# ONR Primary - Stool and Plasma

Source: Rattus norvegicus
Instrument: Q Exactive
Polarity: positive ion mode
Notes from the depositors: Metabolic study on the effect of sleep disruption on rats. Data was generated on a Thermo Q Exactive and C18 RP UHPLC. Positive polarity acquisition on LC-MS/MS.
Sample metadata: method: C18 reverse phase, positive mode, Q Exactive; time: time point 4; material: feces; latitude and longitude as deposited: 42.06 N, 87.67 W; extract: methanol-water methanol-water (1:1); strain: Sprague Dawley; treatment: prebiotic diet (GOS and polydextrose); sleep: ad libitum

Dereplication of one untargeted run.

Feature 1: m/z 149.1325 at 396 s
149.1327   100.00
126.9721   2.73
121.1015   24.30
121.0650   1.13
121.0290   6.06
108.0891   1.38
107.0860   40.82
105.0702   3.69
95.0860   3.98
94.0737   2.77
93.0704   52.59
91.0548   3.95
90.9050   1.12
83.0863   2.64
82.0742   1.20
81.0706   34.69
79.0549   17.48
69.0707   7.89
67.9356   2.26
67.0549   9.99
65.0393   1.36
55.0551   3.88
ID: Composition C11H17+; not identified further.
Assigned peaks: 149.1327 precursor; 121.1015 C9H13+ (loss of C2H4); 107.0860 C8H11+ (loss of C3H6); 105.0702 C8H9+ (loss of C3H8); 95.0860 C7H11+ (loss of C4H6); 93.0704 C7H9+ (loss of C4H8); 91.0548 C7H7+ (loss of C4H10); 83.0863 C6H11+ (loss of C5H6); 81.0706 C6H9+ (loss of C5H8); 79.0549 C6H7+ (loss of C5H10); 69.0707 C5H9+ (loss of C6H8); 67.0549 C5H7+ (loss of C6H10); 55.0551 C4H7+ (loss of C7H10)

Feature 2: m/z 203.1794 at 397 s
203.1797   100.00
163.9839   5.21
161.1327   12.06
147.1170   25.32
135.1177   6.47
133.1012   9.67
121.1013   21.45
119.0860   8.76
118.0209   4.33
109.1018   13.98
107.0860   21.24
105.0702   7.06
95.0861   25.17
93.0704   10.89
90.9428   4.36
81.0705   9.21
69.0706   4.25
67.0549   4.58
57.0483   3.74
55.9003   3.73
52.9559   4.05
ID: Composition C15H23+; not identified further.
Assigned peaks: 203.1797 precursor; 161.1327 C12H17+ (loss of C3H6); 147.1170 C11H15+ (loss of C4H8); 135.1177 C10H15+ (loss of C5H8); 133.1012 C10H13+ (loss of C5H10); 121.1013 C9H13+ (loss of C6H10); 119.0860 C9H11+ (loss of C6H12); 109.1018 C8H13+ (loss of C7H10); 107.0860 C8H11+ (loss of C7H12); 105.0702 C8H9+ (loss of C7H14); 95.0861 C7H11+; 93.0704 C7H9+; 81.0705 C6H9+; 69.0706 C5H9+; 67.0549 C5H7+

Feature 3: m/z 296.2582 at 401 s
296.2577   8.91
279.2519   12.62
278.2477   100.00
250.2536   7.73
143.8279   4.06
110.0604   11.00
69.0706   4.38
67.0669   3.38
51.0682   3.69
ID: Likely formula C18H33NO2 ([M+H]+, ion C18H34NO2+).
Assigned peaks: 296.2577 precursor; 278.2477 C18H32NO+ (loss of H2O); 250.2536 C17H32N+ (loss of CH2O2); 110.0604 C6H8NO+; 69.0706 C5H9+

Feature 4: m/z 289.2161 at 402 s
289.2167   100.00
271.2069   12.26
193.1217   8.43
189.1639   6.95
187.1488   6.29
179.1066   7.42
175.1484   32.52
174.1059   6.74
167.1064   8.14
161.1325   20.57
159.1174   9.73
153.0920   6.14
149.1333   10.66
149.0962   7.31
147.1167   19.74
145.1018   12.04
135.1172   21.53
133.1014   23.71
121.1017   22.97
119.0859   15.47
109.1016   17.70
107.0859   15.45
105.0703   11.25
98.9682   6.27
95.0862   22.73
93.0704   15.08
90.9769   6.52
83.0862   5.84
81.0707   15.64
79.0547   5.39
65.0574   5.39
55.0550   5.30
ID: Composition C19H29O2+; not identified further.
Assigned peaks: 289.2167 precursor; 271.2069 C19H27O+ (loss of H2O); 189.1639 C14H21+; 187.1488 C14H19+; 179.1066 C11H15O2+; 175.1484 C13H19+; 167.1064 C10H15O2+; 161.1325 C12H17+; 159.1174 C12H15+; 153.0920 C9H13O2+; 149.1333 C11H17+; 149.0962 C10H13O+; 147.1167 C11H15+; 145.1018 C11H13+; 135.1172 C10H15+; 133.1014 C10H13+; 121.1017 C9H13+; 119.0859 C9H11+; 109.1016 C8H13+; 107.0859 C8H11+; 105.0703 C8H9+; 95.0862 C7H11+; 93.0704 C7H9+; 83.0862 C6H11+; 81.0707 C6H9+; 79.0547 C6H7+; 55.0550 C4H7+

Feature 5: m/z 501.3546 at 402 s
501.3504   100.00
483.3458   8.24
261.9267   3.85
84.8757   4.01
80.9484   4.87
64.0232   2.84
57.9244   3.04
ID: Unassigned.

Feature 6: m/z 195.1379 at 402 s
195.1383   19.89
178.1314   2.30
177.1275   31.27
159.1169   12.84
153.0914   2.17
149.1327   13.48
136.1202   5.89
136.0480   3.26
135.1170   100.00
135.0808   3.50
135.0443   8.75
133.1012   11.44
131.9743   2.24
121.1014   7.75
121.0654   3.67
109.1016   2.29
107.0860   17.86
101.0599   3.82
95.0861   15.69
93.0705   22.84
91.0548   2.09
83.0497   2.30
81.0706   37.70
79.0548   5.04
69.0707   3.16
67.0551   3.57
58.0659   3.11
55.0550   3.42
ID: Composition C12H19O2+; not identified further. Class: Lactones.
Assigned peaks: 195.1383 precursor; 177.1275 C12H17O+ (loss of H2O); 159.1169 C12H15+ (loss of 2 H2O); 149.1327 C11H17+ (loss of CH2O2); 135.1170 C10H15+ (loss of C2H4O2); 133.1012 C10H13+ (loss of C2H6O2); 121.1014 C9H13+ (loss of C3H6O2); 107.0860 C8H11+ (loss of C4H8O2); 95.0861 C7H11+; 93.0705 C7H9+; 81.0706 C6H9+; 79.0548 C6H7+

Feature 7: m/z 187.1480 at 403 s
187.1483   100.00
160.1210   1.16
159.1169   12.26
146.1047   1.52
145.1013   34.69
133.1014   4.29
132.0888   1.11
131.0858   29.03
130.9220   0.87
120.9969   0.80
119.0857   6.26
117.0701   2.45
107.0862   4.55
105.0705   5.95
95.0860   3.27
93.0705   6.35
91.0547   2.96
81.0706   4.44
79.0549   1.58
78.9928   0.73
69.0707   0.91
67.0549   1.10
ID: Composition C14H19+; not identified further.
Assigned peaks: 187.1483 precursor; 159.1169 C12H15+ (loss of C2H4); 145.1013 C11H13+ (loss of C3H6); 133.1014 C10H13+ (loss of C4H6); 131.0858 C10H11+ (loss of C4H8); 119.0857 C9H11+ (loss of C5H8); 117.0701 C9H9+ (loss of C5H10); 107.0862 C8H11+ (loss of C6H8); 105.0705 C8H9+ (loss of C6H10); 95.0860 C7H11+ (loss of C7H8); 93.0705 C7H9+ (loss of C7H10); 91.0547 C7H7+ (loss of C7H12); 81.0706 C6H9+; 79.0549 C6H7+

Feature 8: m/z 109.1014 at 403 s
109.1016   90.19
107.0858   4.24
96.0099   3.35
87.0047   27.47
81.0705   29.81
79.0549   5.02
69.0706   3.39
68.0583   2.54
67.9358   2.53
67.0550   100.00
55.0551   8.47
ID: Composition C8H13+; not identified further. May be an in-source fragment.
Assigned peaks: 109.1016 precursor; 81.0705 C6H9+ (loss of C2H4); 79.0549 C6H7+ (loss of C2H6); 67.0550 C5H7+ (loss of C3H6); 55.0551 C4H7+ (loss of C4H6)

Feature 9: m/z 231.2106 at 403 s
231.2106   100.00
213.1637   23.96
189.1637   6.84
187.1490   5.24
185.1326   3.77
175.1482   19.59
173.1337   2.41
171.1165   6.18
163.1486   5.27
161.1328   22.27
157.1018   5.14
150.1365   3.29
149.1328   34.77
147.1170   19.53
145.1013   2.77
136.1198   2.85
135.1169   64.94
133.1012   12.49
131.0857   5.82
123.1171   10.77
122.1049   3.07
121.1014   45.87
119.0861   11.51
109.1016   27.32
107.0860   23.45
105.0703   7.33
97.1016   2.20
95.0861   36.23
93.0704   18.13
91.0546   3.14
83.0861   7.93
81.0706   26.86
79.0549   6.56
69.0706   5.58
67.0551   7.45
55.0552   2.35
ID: Composition C17H27+; not identified further.
Assigned peaks: 231.2106 precursor; 189.1637 C14H21+ (loss of C3H6); 187.1490 C14H19+ (loss of C3H8); 175.1482 C13H19+ (loss of C4H8); 163.1486 C12H19+ (loss of C5H8); 161.1328 C12H17+ (loss of C5H10); 149.1328 C11H17+ (loss of C6H10); 147.1170 C11H15+ (loss of C6H12); 145.1013 C11H13+ (loss of C6H14); 135.1169 C10H15+ (loss of C7H12); 133.1012 C10H13+ (loss of C7H14); 131.0857 C10H11+; 123.1171 C9H15+; 121.1014 C9H13+; 119.0861 C9H11+; 109.1016 C8H13+; 107.0860 C8H11+; 105.0703 C8H9+; 95.0861 C7H11+; 93.0704 C7H9+; 91.0546 C7H7+; 83.0861 C6H11+; 81.0706 C6H9+; 79.0549 C6H7+; 69.0706 C5H9+; 67.0551 C5H7+

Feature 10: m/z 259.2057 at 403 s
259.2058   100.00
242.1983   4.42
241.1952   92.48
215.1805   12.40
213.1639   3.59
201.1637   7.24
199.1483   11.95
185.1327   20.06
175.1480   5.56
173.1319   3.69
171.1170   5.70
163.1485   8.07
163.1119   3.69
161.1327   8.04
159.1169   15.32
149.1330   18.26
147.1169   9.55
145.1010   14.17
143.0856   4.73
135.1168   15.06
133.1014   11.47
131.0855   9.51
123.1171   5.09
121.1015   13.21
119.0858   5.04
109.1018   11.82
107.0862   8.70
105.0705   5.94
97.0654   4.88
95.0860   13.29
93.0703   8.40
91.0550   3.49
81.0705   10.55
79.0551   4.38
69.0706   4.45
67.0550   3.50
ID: Composition C18H27O+; not identified further.
Assigned peaks: 259.2058 precursor; 241.1952 C18H25+ (loss of H2O); 215.1805 C16H23+ (loss of C2H4O); 201.1637 C15H21+ (loss of C3H6O); 199.1483 C15H19+ (loss of C3H8O); 185.1327 C14H17+ (loss of C4H10O); 175.1480 C13H19+ (loss of C5H8O); 171.1170 C13H15+ (loss of C5H12O); 163.1485 C12H19+ (loss of C6H8O); 161.1327 C12H17+ (loss of C6H10O); 159.1169 C12H15+; 149.1330 C11H17+; 147.1169 C11H15+; 145.1010 C11H13+; 143.0856 C11H11+; 135.1168 C10H15+; 133.1014 C10H13+; 131.0855 C10H11+; 123.1171 C9H15+; 121.1015 C9H13+; 119.0858 C9H11+; 109.1018 C8H13+; 107.0862 C8H11+; 105.0705 C8H9+; 97.0654 C6H9O+; 95.0860 C7H11+; 93.0703 C7H9+; 81.0705 C6H9+; 79.0551 C6H7+; 69.0706 C5H9+

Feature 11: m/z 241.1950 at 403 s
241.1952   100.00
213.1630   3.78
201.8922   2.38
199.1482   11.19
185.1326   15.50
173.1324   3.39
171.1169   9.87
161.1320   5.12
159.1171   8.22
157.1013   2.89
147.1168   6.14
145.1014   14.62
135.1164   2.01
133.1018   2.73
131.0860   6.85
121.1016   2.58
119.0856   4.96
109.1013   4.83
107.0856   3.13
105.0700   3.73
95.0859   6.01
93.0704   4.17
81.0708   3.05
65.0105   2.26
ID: Composition C18H25+; not identified further.
Structure candidates, most likely first: CC12CCCC1C1CCC3=CC(O)CCC3=C1CC2 as [M+H-H2O]+ (0.10); 19 norandrosterone, CC12CCC3C4CCC(O)CC4CCC3C1CCC2=O as [M+H-2H2O]+ (0.10); CC1=CCC2C(C)(CCC3C(C)=CCCC32C)C1=O as [M+H-H2O]+ (0.08); CC12CCC3C4=C(CCCC4)CCC3C1CCC2=O as [M+H-H2O]+ (0.04); something else (0.68)
Assigned peaks: 241.1952 precursor; 199.1482 C15H19+ (loss of C3H6); 185.1326 C14H17+ (loss of C4H8); 173.1324 C13H17+ (loss of C5H8); 171.1169 C13H15+ (loss of C5H10); 161.1320 C12H17+ (loss of C6H8); 159.1171 C12H15+ (loss of C6H10); 157.1013 C12H13+ (loss of C6H12); 147.1168 C11H15+ (loss of C7H10); 145.1014 C11H13+ (loss of C7H12); 135.1164 C10H15+; 133.1018 C10H13+; 131.0860 C10H11+; 121.1016 C9H13+; 119.0856 C9H11+; 109.1013 C8H13+; 107.0856 C8H11+; 105.0700 C8H9+; 95.0859 C7H11+; 93.0704 C7H9+; 81.0708 C6H9+

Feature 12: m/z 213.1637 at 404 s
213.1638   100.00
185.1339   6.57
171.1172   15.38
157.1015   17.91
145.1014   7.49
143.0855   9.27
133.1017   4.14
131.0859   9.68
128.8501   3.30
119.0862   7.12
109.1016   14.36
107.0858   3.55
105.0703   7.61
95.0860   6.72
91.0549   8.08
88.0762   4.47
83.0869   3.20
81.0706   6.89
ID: Composition C16H21+; not identified further.
Assigned peaks: 213.1638 precursor; 185.1339 C14H17+ (loss of C2H4); 171.1172 C13H15+ (loss of C3H6); 157.1015 C12H13+ (loss of C4H8); 145.1014 C11H13+ (loss of C5H8); 143.0855 C11H11+ (loss of C5H10); 133.1017 C10H13+ (loss of C6H8); 131.0859 C10H11+ (loss of C6H10); 119.0862 C9H11+ (loss of C7H10); 109.1016 C8H13+; 107.0858 C8H11+; 105.0703 C8H9+; 95.0860 C7H11+; 91.0549 C7H7+; 81.0706 C6H9+

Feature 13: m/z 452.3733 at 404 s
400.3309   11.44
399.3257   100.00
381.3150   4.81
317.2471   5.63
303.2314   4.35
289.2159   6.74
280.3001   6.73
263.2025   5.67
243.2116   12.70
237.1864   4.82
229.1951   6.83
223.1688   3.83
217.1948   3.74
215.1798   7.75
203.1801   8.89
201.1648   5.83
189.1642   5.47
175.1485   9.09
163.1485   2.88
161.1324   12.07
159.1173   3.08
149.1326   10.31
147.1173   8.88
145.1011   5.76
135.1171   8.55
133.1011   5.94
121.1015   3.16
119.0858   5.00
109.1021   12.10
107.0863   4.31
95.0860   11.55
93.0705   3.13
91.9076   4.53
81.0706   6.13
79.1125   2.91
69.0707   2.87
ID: Level 3: related to the [M+NH4]+ ion of ChenoDeoxyCholic acid, CC(CCC(=O)O)C1CCC2C3C(O)CC4CC(O)CCC4(C)C3CCC12C, with +C3H6 (+42.0470 Da). 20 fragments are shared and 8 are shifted. That gives C27H46O4 ([M+NH4]+). The link is tentative.
Assigned peaks: 399.3257 C27H43O2+ (loss of 2 H2O + NH3); 381.3150 C27H41O+ (loss of H9NO3); 243.2116 C18H27+; 237.1864 C15H25O2+; 229.1951 C17H25+; 223.1688 C14H23O2+; 217.1948 C16H25+; 215.1798 C16H23+; 203.1801 C15H23+; 201.1648 C15H21+; 189.1642 C14H21+; 175.1485 C13H19+; 163.1485 C12H19+; 161.1324 C12H17+; 159.1173 C12H15+; 149.1326 C11H17+; 147.1173 C11H15+; 145.1011 C11H13+; 135.1171 C10H15+; 133.1011 C10H13+; 121.1015 C9H13+; 119.0858 C9H11+; 109.1021 C8H13+; 107.0863 C8H11+; 95.0860 C7H11+; 93.0705 C7H9+; 81.0706 C6H9+; 69.0707 C5H9+

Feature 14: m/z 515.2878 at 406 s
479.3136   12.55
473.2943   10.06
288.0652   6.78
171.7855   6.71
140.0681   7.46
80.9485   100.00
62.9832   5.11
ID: Unknown.

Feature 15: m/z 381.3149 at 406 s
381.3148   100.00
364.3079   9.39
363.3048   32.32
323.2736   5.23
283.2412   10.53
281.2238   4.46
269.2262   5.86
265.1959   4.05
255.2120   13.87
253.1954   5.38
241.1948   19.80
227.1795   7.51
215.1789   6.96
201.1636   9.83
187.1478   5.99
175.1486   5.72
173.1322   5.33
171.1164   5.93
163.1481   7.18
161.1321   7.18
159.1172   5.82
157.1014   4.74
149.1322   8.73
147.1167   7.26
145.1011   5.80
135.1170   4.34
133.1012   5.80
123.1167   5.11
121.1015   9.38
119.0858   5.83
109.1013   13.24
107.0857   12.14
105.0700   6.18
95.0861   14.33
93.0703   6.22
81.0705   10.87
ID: Composition C27H41O+; not identified further. Class: Steroids and steroid derivatives. May be an in-source fragment.
Assigned peaks: 381.3148 precursor; 363.3048 C27H39+ (loss of H2O); 323.2736 C24H35+ (loss of C3H6O); 269.2262 C20H29+; 265.1959 C20H25+; 255.2120 C19H27+; 253.1954 C19H25+; 241.1948 C18H25+; 227.1795 C17H23+; 201.1636 C15H21+; 187.1478 C14H19+; 175.1486 C13H19+; 173.1322 C13H17+; 171.1164 C13H15+; 163.1481 C12H19+; 161.1321 C12H17+; 159.1172 C12H15+; 157.1014 C12H13+; 149.1322 C11H17+; 147.1167 C11H15+; 145.1011 C11H13+; 135.1170 C10H15+; 133.1012 C10H13+; 123.1167 C9H15+; 121.1015 C9H13+; 119.0858 C9H11+; 109.1013 C8H13+; 107.0857 C8H11+; 105.0700 C8H9+; 95.0861 C7H11+; 93.0703 C7H9+; 81.0705 C6H9+

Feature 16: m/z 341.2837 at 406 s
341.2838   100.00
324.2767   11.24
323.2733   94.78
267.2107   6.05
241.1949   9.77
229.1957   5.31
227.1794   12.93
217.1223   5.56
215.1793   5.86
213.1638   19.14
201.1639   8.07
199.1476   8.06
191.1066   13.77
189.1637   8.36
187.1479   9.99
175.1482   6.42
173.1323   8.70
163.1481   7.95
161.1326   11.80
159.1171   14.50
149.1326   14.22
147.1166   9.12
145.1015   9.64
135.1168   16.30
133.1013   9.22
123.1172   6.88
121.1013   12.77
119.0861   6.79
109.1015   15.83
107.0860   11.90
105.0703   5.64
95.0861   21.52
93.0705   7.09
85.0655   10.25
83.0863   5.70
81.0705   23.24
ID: Composition C24H37O+; not identified further. Class: Steroids and steroid derivatives.
Assigned peaks: 341.2838 precursor; 323.2733 C24H35+ (loss of H2O); 267.2107 C20H27+ (loss of C4H10O); 241.1949 C18H25+; 229.1957 C17H25+; 227.1794 C17H23+; 215.1793 C16H23+; 213.1638 C16H21+; 201.1639 C15H21+; 199.1476 C15H19+; 189.1637 C14H21+; 187.1479 C14H19+; 175.1482 C13H19+; 173.1323 C13H17+; 163.1481 C12H19+; 161.1326 C12H17+; 159.1171 C12H15+; 149.1326 C11H17+; 147.1166 C11H15+; 145.1015 C11H13+; 135.1168 C10H15+; 133.1013 C10H13+; 123.1172 C9H15+; 121.1013 C9H13+; 119.0861 C9H11+; 109.1015 C8H13+; 107.0860 C8H11+; 105.0703 C8H9+; 95.0861 C7H11+; 93.0705 C7H9+; 85.0655 C5H9O+; 83.0863 C6H11+; 81.0705 C6H9+

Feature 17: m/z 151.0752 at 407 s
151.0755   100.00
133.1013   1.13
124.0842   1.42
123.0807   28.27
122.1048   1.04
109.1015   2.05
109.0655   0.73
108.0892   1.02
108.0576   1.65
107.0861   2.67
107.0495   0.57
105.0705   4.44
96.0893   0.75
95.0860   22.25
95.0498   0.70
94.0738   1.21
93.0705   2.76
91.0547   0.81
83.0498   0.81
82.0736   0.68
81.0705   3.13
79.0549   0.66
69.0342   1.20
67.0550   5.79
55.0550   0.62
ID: Likely formula C9H10O2 ([M+H]+, ion C9H11O2+).
Structure candidates for C9H10O2 [M+H]+, most likely first: 2-Ethyl-4-(2-furanyl)-2-propenal, CCC(C=O)=Cc1ccco1 (0.12); 2-methyl-3-(3-methylfuran-2-yl)prop-2-enal, CC(C=O)=Cc1occc1C (0.06); something else (0.82)
Assigned peaks: 151.0755 precursor; 123.0807 C8H11O+ (loss of CO); 107.0861 C8H11+ (loss of CO2); 105.0705 C8H9+ (loss of CH2O2); 95.0860 C7H11+ (loss of C2O2); 93.0705 C7H9+ (loss of C2H2O2); 81.0705 C6H9+ (loss of C3H2O2); 69.0342 C4H5O+ (loss of C5H6O); 67.0550 C5H7+ (loss of C4H4O2)

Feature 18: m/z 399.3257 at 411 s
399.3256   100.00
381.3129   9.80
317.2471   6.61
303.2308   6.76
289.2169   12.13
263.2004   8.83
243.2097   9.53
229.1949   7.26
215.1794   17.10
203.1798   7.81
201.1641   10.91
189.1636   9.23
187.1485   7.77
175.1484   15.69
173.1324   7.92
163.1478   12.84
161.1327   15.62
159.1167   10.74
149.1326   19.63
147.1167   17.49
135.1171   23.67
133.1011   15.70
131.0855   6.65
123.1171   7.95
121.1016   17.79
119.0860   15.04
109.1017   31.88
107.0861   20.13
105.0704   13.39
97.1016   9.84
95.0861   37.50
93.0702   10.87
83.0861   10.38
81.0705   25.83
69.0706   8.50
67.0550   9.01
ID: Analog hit: ChenoDeoxyCholic acid | CC(CCC(=O)O)C1CCC2C3C(O)CC4CC(O)CCC4(C)C3CCC12C | [M+H-2H2O]+ | delta +42.0470 | +C3H6. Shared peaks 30, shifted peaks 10. That gives C27H43O2+.
Assigned peaks: 399.3256 precursor; 317.2471 C21H33O2+ (loss of C6H10); 289.2169 C19H29O2+; 263.2004 C17H27O2+; 229.1949 C17H25+; 215.1794 C16H23+; 203.1798 C15H23+; 201.1641 C15H21+; 189.1636 C14H21+; 187.1485 C14H19+; 175.1484 C13H19+; 173.1324 C13H17+; 163.1478 C12H19+; 161.1327 C12H17+; 159.1167 C12H15+; 149.1326 C11H17+; 147.1167 C11H15+; 135.1171 C10H15+; 133.1011 C10H13+; 123.1171 C9H15+; 121.1016 C9H13+; 119.0860 C9H11+; 109.1017 C8H13+; 107.0861 C8H11+; 105.0704 C8H9+; 97.1016 C7H13+; 95.0861 C7H11+; 93.0702 C7H9+; 83.0861 C6H11+; 81.0705 C6H9+; 67.0550 C5H7+
